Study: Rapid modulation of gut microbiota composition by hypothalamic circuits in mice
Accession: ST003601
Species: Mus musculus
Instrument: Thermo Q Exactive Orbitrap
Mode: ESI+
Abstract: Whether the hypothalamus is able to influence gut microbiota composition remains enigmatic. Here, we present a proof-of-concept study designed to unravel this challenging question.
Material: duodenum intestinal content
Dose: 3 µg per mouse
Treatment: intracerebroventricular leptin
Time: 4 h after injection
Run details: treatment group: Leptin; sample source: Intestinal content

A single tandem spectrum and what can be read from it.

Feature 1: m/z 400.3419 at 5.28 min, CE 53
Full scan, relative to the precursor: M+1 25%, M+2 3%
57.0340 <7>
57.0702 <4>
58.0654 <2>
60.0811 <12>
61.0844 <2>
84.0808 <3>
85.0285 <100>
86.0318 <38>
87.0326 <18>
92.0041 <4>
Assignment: The ion is C23H46NO4+. Likely class: Fatty Acyls.
Fragment ions: 57.0340: C3H5O+; 57.0702: C4H9+; 60.0811: C3H10N+; 85.0285: C4H5O2+
